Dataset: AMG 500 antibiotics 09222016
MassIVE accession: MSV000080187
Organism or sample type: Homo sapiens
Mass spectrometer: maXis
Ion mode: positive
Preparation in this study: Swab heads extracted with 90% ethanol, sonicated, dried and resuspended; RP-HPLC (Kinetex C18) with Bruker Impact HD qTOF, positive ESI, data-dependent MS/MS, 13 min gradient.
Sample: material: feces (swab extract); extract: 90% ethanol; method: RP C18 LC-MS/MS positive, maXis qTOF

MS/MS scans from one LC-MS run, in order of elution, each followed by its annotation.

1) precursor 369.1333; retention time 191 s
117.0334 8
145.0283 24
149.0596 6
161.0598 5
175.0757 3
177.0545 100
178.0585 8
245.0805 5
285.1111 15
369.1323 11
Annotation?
Putatively curcumin (C21H20O6, [M+H]+): COc1cc(C=CC(=O)CC(=O)C=Cc2ccc(O)c(OC)c2)ccc1O Ambiguous: COc1cc(C=CC(=O)C=C(O)C=Cc2ccc(O)c(OC)c2)ccc1O fits too. Compound class: Phenylpropanoids and polyketides > Diarylheptanoids.
Peak assignments: 145.0283 C9H5O2+; 161.0598 C10H9O2+; 175.0757 C11H11O2+; 177.0545 C10H9O3+; 245.0805 C14H13O4+; 285.1111 C17H17O4+ (loss of C4H4O2); 369.1323 C21H21O6+ (precursor)

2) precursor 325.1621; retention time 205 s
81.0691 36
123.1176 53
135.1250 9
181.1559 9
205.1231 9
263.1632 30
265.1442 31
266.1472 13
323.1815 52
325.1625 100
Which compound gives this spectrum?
C15H26NaO6+; most likely C15H26O6 as [M+Na]+. No structure assigned. (p = 0.92).
Structure candidates for C15H26O6 [M+Na]+, most likely first: 2,2-bis(acetyloxymethyl)heptyl acetate, CCCCCC(COC(C)=O)(COC(C)=O)COC(C)=O: 0.08; (3,6-diacetyloxy-2,4-dimethylheptyl) acetate, CC(=O)OCC(C)C(OC(C)=O)C(C)CC(C)OC(C)=O: 0.08; not listed: 0.84
Peak assignments: 81.0691 C6H9+; 123.1176 C9H15+; 181.1559 C10H22NaO+; 205.1231 C13H17O2+; 263.1632 C14H24NaO3+ (loss of CH2O3); 265.1442 C15H21O4+ (loss of H5NaO2); 325.1625 C15H26NaO6+ (precursor)

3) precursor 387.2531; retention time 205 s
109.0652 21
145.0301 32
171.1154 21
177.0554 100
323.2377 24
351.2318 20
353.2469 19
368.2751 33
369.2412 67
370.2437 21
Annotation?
The ion is C24H35O4+. (p = 0.94).
Structure candidates for C24H34O4 [M+H]+, most likely first: 3,12-Dioxochol-4-en-24-oic Acid, CC(CCC(=O)O)C1CCC2C3CCC4=CC(=O)CCC4(C)C3CC(=O)C12C: 0.30; Bufalin, CC12CCC(O)CC1CCC1C2CCC2(C)C(c3ccc(=O)oc3)CCC12O: 0.08; 1,7-Dioxo-5beta-chol-2-en-24-oic acid, CC(CCC(=O)O)C1CCC2C3C(=O)CC4CC=CC(=O)C4(C)C3CCC12C: 0.06; 7,12-Dioxochol-5-en-24-oic Acid, CC(CCC(=O)O)C1CCC2C3C(=O)C=C4CCCCC4(C)C3CC(=O)C12C: 0.03; not listed: 0.53
Peak assignments: 109.0652 C7H9O+; 177.0554 C10H9O3+; 323.2377 C23H31O+ (loss of CH2O2 + H2O); 351.2318 C24H31O2+ (loss of 2 H2O); 369.2412 C24H33O3+ (loss of H2O)

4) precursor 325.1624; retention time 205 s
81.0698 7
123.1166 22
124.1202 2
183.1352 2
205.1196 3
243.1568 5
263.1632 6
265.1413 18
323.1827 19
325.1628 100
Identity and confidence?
C15H26NaO6+; most likely C15H26O6 as [M+Na]+. No structure assigned. (p = 0.97).
Structure candidates for C15H26O6 [M+Na]+, most likely first: 2,2-bis(acetyloxymethyl)heptyl acetate, CCCCCC(COC(C)=O)(COC(C)=O)COC(C)=O: 0.08; (3,6-diacetyloxy-2,4-dimethylheptyl) acetate, CC(=O)OCC(C)C(OC(C)=O)C(C)CC(C)OC(C)=O: 0.08; not listed: 0.84
Peak assignments: 81.0698 C6H9+; 123.1166 C9H15+; 183.1352 C9H20NaO2+; 205.1196 C11H18NaO2+; 243.1568 C11H24NaO4+ (loss of C4H2O2); 263.1632 C14H24NaO3+ (loss of CH2O3); 265.1413 C13H22NaO4+ (loss of C2H4O2); 325.1628 C15H26NaO6+ (precursor)

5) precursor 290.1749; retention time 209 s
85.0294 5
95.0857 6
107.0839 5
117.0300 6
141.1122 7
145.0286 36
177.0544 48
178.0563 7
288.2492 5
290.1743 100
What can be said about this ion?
The ion is C17H24NO3+. (p = 0.93).
Peak assignments: 95.0857 C7H11+; 145.0286 C9H5O2+; 177.0544 C10H9O3+; 290.1743 C17H24NO3+ (precursor)

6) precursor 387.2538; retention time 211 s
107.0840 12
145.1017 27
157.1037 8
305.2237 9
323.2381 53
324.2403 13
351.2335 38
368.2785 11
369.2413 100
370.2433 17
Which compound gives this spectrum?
The ion is C24H35O4+. Likely class: Steroids and steroid derivatives. (p = 0.99).
Peak assignments: 145.1017 C11H13+; 323.2381 C23H31O+ (loss of CH2O2 + H2O); 351.2335 C24H31O2+ (loss of 2 H2O); 369.2413 C24H33O3+ (loss of H2O)

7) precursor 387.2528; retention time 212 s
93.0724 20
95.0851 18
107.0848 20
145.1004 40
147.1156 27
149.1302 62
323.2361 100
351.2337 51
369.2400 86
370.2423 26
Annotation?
The ion is C24H35O4+. (p = 0.99).
Peak assignments: 95.0851 C7H11+; 107.0848 C8H11+; 145.1004 C11H13+; 323.2361 C23H31O+ (loss of CH2O2 + H2O); 351.2337 C24H31O2+ (loss of 2 H2O); 369.2400 C24H33O3+ (loss of H2O)

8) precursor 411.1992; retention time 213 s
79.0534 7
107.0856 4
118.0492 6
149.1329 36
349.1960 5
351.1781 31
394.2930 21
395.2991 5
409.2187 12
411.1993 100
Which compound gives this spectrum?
C19H32NaO8+; most likely C19H32O8 as [M+Na]+. No structure assigned. (p = 0.92).
Peak assignments: 79.0534 C6H7+; 107.0856 C8H11+; 149.1329 C11H17+; 351.1781 C17H28NaO6+ (loss of C2H4O2); 411.1993 C19H32NaO8+ (precursor)

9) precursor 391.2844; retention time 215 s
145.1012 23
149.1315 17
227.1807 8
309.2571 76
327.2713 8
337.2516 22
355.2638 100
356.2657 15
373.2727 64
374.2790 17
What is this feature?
[M+H]+ of C24H38O4. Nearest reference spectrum 12-Ketolithocholic acid, CC(CCC(=O)O)C1CCC2C3CCC4CC(O)CCC4(C)C3CC(=O)C12C; the fit is partial, so an isomer is as likely. Belongs to Lipids and lipid-like molecules > Steroids and steroid derivatives.
Peak assignments: 145.1012 C11H13+; 149.1315 C11H17+; 227.1807 C17H23+; 309.2571 C23H33+ (loss of CH6O4); 337.2516 C24H33O+ (loss of 3 H2O); 355.2638 C24H35O2+ (loss of 2 H2O); 373.2727 C24H37O3+ (loss of H2O)

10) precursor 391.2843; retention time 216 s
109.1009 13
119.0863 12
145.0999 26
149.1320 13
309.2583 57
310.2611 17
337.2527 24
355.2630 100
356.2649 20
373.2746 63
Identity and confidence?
Level 3: C24H38O4 | [M+H]+ | 12-Ketolithocholic acid or isomer | CC(CCC(=O)O)C1CCC2C3CCC4CC(O)CCC4(C)C3CC(=O)C12C. Class: Lipids and lipid-like molecules / Steroids and steroid derivatives.
Peak assignments: 109.1009 C8H13+; 119.0863 C9H11+; 149.1320 C11H17+; 309.2583 C23H33+ (loss of CH6O4); 337.2527 C24H33O+ (loss of 3 H2O); 355.2630 C24H35O2+ (loss of 2 H2O); 373.2746 C24H37O3+ (loss of H2O)

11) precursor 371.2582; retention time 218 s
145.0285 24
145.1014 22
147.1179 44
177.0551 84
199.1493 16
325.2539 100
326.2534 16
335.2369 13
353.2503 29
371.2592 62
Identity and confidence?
The ion is C24H35O3+. Likely class: Steroids and steroid derivatives. (p = 0.98).
Peak assignments: 145.0285 C9H5O2+; 145.1014 C11H13+; 177.0551 C10H9O3+; 199.1493 C15H19+; 325.2539 C23H33O+ (loss of CH2O2); 335.2369 C24H31O+ (loss of 2 H2O); 371.2592 C24H35O3+ (precursor)

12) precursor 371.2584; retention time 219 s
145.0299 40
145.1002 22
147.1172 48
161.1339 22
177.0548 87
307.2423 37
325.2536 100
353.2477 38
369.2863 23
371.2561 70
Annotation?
The ion is C24H35O3+. (p = 0.98).
Peak assignments: 145.1002 C11H13+; 147.1172 C11H15+; 177.0548 C10H9O3+; 307.2423 C23H31+ (loss of CH2O2 + H2O); 325.2536 C23H33O+ (loss of CH2O2); 353.2477 C24H33O2+ (loss of H2O); 371.2561 C24H35O3+ (precursor)

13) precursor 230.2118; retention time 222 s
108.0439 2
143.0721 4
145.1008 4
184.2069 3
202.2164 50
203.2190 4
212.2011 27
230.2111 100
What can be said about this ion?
C13H28NO2+; most likely C13H27NO2 as [M+H]+. No structure assigned. (p = 0.98).
Peak assignments: 184.2069 C12H26N+ (loss of CH2O2); 202.2164 C12H28NO+ (loss of CO); 212.2011 C13H26NO+ (loss of H2O); 230.2111 C13H28NO2+ (precursor)

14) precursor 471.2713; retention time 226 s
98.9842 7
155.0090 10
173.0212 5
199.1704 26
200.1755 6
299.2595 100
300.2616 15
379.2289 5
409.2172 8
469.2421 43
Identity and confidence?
No confident match or formula.

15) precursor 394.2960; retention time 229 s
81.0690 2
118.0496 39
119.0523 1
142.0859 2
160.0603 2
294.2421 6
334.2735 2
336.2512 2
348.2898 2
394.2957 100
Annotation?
Tentative composition C23H40NO4+. (p = 0.77).
Peak assignments: 81.0690 C6H9+; 118.0496 C4H8NO3+; 142.0859 C7H12NO2+; 160.0603 C6H10NO4+; 294.2421 C18H32NO2+; 334.2735 C21H36NO2+ (loss of C2H4O2); 336.2512 C20H34NO3+ (loss of C3H6O); 348.2898 C22H38NO2+ (loss of CH2O2); 394.2957 C23H40NO4+ (precursor)

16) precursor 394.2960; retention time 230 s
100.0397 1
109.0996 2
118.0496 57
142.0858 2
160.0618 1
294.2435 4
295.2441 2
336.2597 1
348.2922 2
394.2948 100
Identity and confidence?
Tentative composition C23H40NO4+. (p = 0.77).
Peak assignments: 118.0496 C4H8NO3+; 294.2435 C18H32NO2+; 394.2948 C23H40NO4+ (precursor)

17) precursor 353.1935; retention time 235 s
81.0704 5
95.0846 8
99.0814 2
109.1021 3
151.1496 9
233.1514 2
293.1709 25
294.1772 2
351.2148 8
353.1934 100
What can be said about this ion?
C17H30NaO6+; most likely C17H30O6 as [M+Na]+. No structure assigned. (p = 0.96).
Structure candidates for C17H30O6 [M+Na]+, most likely first: (3,7-diacetyloxy-2,8-dimethylnonan-5-yl) acetate, CC(=O)OC(CC(OC(C)=O)C(C)C)CC(OC(C)=O)C(C)C: 0.11; 2,2-bis(acetyloxymethyl)nonyl acetate, CCCCCCCC(COC(C)=O)(COC(C)=O)COC(C)=O: 0.11; not listed: 0.78
Peak assignments: 81.0704 C6H9+; 95.0846 C7H11+; 99.0814 C6H11O+; 109.1021 C8H13+; 233.1514 C13H22NaO2+; 293.1709 C15H26NaO4+ (loss of C2H4O2); 353.1934 C17H30NaO6+ (precursor)

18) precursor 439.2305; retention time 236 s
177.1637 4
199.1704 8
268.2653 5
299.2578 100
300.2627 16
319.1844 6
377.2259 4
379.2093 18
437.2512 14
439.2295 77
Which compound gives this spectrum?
C21H36NaO8+; most likely C21H36O8 as [M+Na]+. No structure assigned. (p = 0.97).
Peak assignments: 199.1704 C12H23O2+; 299.2578 C18H35O3+; 379.2093 C19H32NaO6+ (loss of C2H4O2); 439.2295 C21H36NaO8+ (precursor)

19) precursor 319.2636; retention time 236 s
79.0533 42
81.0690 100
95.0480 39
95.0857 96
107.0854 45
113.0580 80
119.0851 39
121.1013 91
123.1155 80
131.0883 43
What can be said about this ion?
The ion is C21H35O2+. (p = 1.00).
Structure candidates for C21H34O2 [M+H]+, most likely first: 1-Hydroxy-2,5,12,15-heneicosatetraen-4-one, CCCCCC=CCC=CCCCCCC=CC(=O)C=CCO: 0.26; henicosa-12,15,18-triene-2,4-dione, CCC=CCC=CCC=CCCCCCCCC(=O)CC(C)=O: 0.05; not listed: 0.69
Peak assignments: 79.0533 C6H7+; 81.0690 C6H9+; 95.0480 C6H7O+; 95.0857 C7H11+; 107.0854 C8H11+; 119.0851 C9H11+; 121.1013 C9H13+

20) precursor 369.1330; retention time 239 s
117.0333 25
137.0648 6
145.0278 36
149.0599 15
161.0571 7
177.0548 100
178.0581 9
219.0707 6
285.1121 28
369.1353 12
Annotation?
Level 3: C21H20O6 | [M+H]+ | curcumin or isomer | COc1cc(C=CC(=O)CC(=O)C=Cc2ccc(O)c(OC)c2)ccc1O Ambiguous: COc1cc(C=CC(=O)C=C(O)C=Cc2ccc(O)c(OC)c2)ccc1O fits too. Belongs to Diarylheptanoids.
Peak assignments: 117.0333 C8H5O+; 145.0278 C9H5O2+; 149.0599 C9H9O2+; 177.0548 C10H9O3+; 285.1121 C17H17O4+ (loss of C4H4O2); 369.1353 C21H21O6+ (precursor)
